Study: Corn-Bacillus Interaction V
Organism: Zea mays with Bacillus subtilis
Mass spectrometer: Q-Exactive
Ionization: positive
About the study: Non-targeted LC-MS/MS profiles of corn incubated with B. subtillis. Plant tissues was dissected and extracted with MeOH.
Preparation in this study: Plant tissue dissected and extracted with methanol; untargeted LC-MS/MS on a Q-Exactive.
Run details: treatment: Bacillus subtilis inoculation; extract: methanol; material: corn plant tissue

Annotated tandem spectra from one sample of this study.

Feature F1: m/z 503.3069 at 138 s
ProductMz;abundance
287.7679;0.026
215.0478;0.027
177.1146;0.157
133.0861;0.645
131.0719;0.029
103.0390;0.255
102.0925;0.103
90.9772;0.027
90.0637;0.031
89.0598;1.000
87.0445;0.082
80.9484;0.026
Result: [M+H]+ of undecaethylene glycol (C22H46O12); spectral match. OCCOCCOCCOCCOCCOCCOCCOCCOCCOCCOCCO No standard was run, so an isomer is possible. Class: Organooxygen compounds.
Peak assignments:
- m/z 87.0445 C4H7O2+
- m/z 89.0598 C4H9O2+ (*CCOCCO)
- m/z 133.0861 C6H13O3+ (*CCOCCOCCO)

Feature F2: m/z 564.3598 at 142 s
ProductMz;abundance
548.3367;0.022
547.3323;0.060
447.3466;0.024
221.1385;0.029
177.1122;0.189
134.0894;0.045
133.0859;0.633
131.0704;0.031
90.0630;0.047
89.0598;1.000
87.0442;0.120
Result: Putatively dodecaethylene glycol (C24H50O13, [M+NH4]+): OCCOCCOCCOCCOCCOCCOCCOCCOCCOCCOCCOCCO. Class: Organic oxygen compounds / Organooxygen compounds.
Peak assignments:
- m/z 87.0442 C4H7O2+
- m/z 89.0598 C4H9O2+ (*CCOCCO)
- m/z 131.0704 C6H11O3+
- m/z 133.0859 C6H13O3+ (*CCOCCOCCO)
- m/z 177.1122 C8H17O4+ (*CCOCCOCCOCCO)
- m/z 221.1385 C10H21O5+ (*CCOCCOCCOCCOCCO)
- m/z 547.3323 C24H51O13+ loss of NH3

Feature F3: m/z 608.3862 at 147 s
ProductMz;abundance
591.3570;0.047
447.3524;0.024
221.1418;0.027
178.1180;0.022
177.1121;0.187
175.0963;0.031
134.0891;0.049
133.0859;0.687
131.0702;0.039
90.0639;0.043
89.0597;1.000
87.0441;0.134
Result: Neutral formula C26H54O14 ([M+NH4]+); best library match HO-PEG13-OH, SMILES O(CCOCCOCCOCCO)CCOCCOCCOCCOCCOCCOCCOCCOCCO.
Peak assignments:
- m/z 87.0441 C4H7O2+
- m/z 89.0597 C4H9O2+ (*CCOCCO)
- m/z 133.0859 C6H13O3+ (*CCOCCOCCO)
- m/z 177.1121 C8H17O4+ (*CCOCCOCCOCCO)

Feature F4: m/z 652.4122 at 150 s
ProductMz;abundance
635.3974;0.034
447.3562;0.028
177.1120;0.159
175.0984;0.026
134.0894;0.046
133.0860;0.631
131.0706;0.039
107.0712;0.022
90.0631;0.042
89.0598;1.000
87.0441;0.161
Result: C28H58O15, [M+NH4]+: HO-PEG14-OH or an isomer (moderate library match). OCCOCCOCCOCCOCCOCCOCCOCCOCCOCCOCCOCCOCCOCCO.
Peak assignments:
- m/z 87.0441 C4H7O2+
- m/z 89.0598 C4H9O2+
- m/z 131.0706 C6H11O3+
- m/z 133.0860 C6H13O3+
- m/z 177.1120 C8H17O4+

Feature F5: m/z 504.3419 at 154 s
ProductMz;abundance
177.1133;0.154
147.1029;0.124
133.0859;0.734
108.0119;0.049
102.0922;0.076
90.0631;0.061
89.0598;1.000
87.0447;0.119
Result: Ion C22H50NO11+, likely [M+NH4]+ of C22H46O11; structure open. Likely class: Organooxygen compounds. Confidence 0.95.
Chance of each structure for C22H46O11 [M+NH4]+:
- CCOCCOCCOCCOCCOCCOCCOCCOCCOCCOCCO (0.50)
- CCC(O)COCCOCCOCCOCCOCCOCCOCCOCCOCCO (0.04)
- other (0.46)
Peak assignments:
- m/z 87.0447 C4H7O2+
- m/z 89.0598 C4H9O2+
- m/z 133.0859 C6H13O3+

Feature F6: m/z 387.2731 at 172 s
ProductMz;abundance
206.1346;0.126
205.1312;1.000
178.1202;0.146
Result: Composition C20H36N4NaO2+; not identified further. Confidence 0.98.
Peak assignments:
- m/z 178.1202 C9H17NNaO+
- m/z 205.1312 C10H18N2NaO+

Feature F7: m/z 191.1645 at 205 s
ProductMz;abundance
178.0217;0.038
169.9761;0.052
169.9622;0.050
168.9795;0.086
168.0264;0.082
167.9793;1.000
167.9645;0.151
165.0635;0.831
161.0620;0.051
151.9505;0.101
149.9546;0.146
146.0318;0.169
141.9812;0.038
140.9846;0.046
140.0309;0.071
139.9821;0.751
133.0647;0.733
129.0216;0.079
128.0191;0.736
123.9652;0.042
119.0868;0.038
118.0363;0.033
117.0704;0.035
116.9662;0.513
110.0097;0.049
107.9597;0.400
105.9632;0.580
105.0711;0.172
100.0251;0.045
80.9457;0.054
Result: Unknown.

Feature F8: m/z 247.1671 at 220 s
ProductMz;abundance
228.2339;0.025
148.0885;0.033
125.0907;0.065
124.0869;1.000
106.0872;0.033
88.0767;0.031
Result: Composition C12H19N6+; not identified further. Confidence 0.97.
Peak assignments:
- m/z 124.0869 C6H10N3+

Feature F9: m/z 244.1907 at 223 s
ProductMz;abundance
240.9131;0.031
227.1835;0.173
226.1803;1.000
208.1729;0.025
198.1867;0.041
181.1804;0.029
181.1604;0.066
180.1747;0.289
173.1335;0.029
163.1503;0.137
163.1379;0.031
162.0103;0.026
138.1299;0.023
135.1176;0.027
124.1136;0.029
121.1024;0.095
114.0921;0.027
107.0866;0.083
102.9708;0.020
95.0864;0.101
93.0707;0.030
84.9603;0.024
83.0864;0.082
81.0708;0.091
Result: Ion C13H26NO3+, likely [M+H]+ of C13H25NO3; structure open. Likely class: Fatty Acyls. Confidence 0.96.
Chance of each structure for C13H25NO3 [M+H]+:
- 13-amino-13-oxotridecanoic acid, NC(=O)CCCCCCCCCCCC(=O)O (in silico) (0.21)
- other (0.79)
Peak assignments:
- m/z 81.0708 C6H9+
- m/z 83.0864 C6H11+
- m/z 95.0864 C7H11+
- m/z 180.1747 C12H22N+ loss of CH2O2 + H2O
- m/z 226.1803 C13H24NO2+ loss of H2O

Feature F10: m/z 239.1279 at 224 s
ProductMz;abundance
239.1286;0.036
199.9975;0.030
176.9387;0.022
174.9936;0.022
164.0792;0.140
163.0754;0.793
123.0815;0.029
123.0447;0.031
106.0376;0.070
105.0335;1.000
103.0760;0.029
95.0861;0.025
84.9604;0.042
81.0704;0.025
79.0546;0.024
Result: Ion C13H19O4+, likely [M+H]+ of C13H18O4; structure open. Likely class: Benzene and substituted derivatives. Confidence 0.97.
Chance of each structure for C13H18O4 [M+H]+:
- 1-(2-hydroxypropoxy)propan-2-yl benzoate, CC(O)COCC(C)OC(=O)c1ccccc1 (0.30)
- 3-(3-hydroxypropoxy)propyl benzoate, O=C(OCCCOCCCO)c1ccccc1 (0.12)
- 2-(2-hydroxypropoxy)propyl benzoate, CC(O)COC(C)COC(=O)c1ccccc1 (0.06)
- 1-(1-hydroxypropan-2-yloxy)propan-2-yl benzoate, CC(CO)OCC(C)OC(=O)c1ccccc1 (0.06)
- 2-(1-hydroxypropan-2-yloxy)propyl benzoate, CC(CO)OC(C)COC(=O)c1ccccc1 (0.03)
- other (0.43)
Peak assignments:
- m/z 105.0335 C7H5O+
- m/z 163.0754 C10H11O2+ loss of C3H8O2
- m/z 239.1286 C13H19O4+ precursor

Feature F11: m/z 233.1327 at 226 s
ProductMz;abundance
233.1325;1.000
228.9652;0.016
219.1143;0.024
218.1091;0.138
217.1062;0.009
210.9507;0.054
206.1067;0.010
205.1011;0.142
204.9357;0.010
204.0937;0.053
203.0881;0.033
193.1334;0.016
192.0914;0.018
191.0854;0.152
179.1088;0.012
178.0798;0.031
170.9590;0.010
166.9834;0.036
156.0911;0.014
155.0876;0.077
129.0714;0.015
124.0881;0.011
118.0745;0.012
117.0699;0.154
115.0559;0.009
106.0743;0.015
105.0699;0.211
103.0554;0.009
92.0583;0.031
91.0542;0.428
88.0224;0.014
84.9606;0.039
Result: Composition C18H17+; not identified further. Confidence 1.00.
Chance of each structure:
- C=CC=C1c2ccccc2CCc2ccccc21 as [M+H]+ (0.11)
- OCCC=C1c2ccccc2CCc2ccccc21 as [M+H-H2O]+ (0.03)
- other (0.86)
Peak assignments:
- m/z 91.0542 C7H7+
- m/z 105.0699 C8H9+
- m/z 117.0699 C9H9+
- m/z 191.0854 C15H11+ loss of C3H6
- m/z 204.0937 C16H12+•
- m/z 205.1011 C16H13+ loss of C2H4
- m/z 218.1091 C17H14+•
- m/z 233.1325 C18H17+ precursor

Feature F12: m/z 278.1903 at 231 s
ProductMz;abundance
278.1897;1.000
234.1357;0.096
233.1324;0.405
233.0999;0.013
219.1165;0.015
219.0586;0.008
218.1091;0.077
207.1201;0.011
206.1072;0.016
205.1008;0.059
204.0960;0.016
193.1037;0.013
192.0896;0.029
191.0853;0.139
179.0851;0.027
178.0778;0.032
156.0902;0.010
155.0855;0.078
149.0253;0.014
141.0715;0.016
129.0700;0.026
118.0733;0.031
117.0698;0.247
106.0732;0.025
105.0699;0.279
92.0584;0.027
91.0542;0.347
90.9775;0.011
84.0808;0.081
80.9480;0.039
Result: Composition C20H24N+; not identified further. Likely class: Dibenzocycloheptenes. Confidence 1.00.
Peak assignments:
- m/z 84.0808 C5H10N+
- m/z 91.0542 C7H7+
- m/z 105.0699 C8H9+
- m/z 117.0698 C9H9+
- m/z 129.0700 C10H9+
- m/z 155.0855 C12H11+
- m/z 179.0851 C14H11+ loss of C6H13N
- m/z 191.0853 C15H11+ loss of C5H13N
- m/z 205.1008 C16H13+ loss of C4H11N
- m/z 218.1091 C17H14+•
- m/z 233.1324 C18H17+ loss of C2H7N
- m/z 278.1897 C20H24N+ precursor

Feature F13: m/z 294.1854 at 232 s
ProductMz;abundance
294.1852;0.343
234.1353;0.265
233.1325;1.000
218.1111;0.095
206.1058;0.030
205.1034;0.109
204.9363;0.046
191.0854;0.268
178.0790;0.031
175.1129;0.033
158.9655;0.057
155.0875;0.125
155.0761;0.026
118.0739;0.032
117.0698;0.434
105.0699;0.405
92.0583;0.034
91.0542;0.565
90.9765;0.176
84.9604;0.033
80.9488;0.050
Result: Composition C20H24NO+; not identified further. Likely class: Dibenzocycloheptenes. Confidence 1.00.
Peak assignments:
- m/z 91.0542 C7H7+
- m/z 105.0699 C8H9+
- m/z 117.0698 C9H9+
- m/z 191.0854 C15H11+
- m/z 233.1325 C18H17+ loss of C2H7NO
- m/z 294.1852 C20H24NO+ precursor

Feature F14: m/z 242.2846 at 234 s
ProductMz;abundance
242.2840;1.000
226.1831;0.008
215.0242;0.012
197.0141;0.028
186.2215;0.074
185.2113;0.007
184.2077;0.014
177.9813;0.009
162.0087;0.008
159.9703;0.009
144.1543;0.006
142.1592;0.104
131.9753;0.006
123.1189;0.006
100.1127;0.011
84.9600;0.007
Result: C16H36N, seen as [M]+; assigned to Tetrabutylammonium, CCCC[N+](CCCC)(CCCC)CCCC. Likely class: Organonitrogen compounds. Confidence 0.94.
Chance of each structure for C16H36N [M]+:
- Tetrabutylammonium, CCCC[N+](CCCC)(CCCC)CCCC (0.94)
- other (0.06)
Peak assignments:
- m/z 100.1127 C6H14N+
- m/z 142.1592 C9H20N+
- m/z 186.2215 C12H28N+ loss of C4H8
- m/z 242.2840 C16H36N+ precursor

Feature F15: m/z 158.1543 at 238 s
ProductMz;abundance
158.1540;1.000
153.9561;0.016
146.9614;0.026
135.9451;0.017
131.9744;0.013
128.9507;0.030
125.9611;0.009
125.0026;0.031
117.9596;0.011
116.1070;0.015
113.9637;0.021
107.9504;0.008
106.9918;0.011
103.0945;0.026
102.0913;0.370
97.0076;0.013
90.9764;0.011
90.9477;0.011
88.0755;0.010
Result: Ion C9H20NO+, likely [M+H]+ of C9H19NO; structure open. Confidence 0.97.
Peak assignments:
- m/z 102.0913 C5H12NO+ loss of C4H8
- m/z 116.1070 C6H14NO+ loss of C3H6
- m/z 158.1540 C9H20NO+ precursor

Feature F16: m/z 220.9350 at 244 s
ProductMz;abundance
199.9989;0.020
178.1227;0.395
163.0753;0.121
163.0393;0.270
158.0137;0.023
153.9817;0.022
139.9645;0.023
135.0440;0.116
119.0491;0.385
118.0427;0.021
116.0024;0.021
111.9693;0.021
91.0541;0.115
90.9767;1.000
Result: Unassigned.

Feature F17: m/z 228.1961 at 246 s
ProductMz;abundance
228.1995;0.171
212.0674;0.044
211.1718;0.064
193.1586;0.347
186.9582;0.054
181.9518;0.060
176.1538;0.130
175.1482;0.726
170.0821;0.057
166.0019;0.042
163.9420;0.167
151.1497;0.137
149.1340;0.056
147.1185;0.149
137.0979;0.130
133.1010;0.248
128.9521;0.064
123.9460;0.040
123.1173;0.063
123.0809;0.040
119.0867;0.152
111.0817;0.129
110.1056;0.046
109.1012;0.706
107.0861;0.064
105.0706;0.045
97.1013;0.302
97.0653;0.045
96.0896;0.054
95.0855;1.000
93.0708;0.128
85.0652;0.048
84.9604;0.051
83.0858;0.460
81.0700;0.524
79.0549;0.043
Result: Composition C13H26NO2+; not identified further. Likely class: Fatty Acyls. Confidence 1.00.
Peak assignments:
- m/z 79.0549 C6H7+
- m/z 81.0700 C6H9+
- m/z 83.0858 C6H11+
- m/z 85.0652 C5H9O+
- m/z 93.0708 C7H9+
- m/z 95.0855 C7H11+
- m/z 97.0653 C6H9O+
- m/z 97.1013 C7H13+
- m/z 105.0706 C8H9+
- m/z 107.0861 C8H11+
- m/z 109.1012 C8H13+
- m/z 123.0809 C8H11O+
- m/z 123.1173 C9H15+
- m/z 133.1010 C10H13+ loss of C3H13NO2
- m/z 175.1482 C13H19+ loss of 2 H2O + NH3
- m/z 193.1586 C13H21O+ loss of H2O + NH3

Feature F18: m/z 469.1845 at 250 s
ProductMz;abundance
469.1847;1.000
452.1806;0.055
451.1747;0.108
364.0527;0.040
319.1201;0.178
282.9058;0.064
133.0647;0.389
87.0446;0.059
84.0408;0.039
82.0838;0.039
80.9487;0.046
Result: Composition C24H30NaO8+; not identified further. This ion alone may not settle the call. Confidence 0.95.
Peak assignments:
- m/z 87.0446 C4H7O2+
- m/z 133.0647 C9H9O+
- m/z 451.1747 C24H28NaO7+ loss of H2O
- m/z 452.1806 C24H29NaO7+•
- m/z 469.1847 C24H30NaO8+ precursor
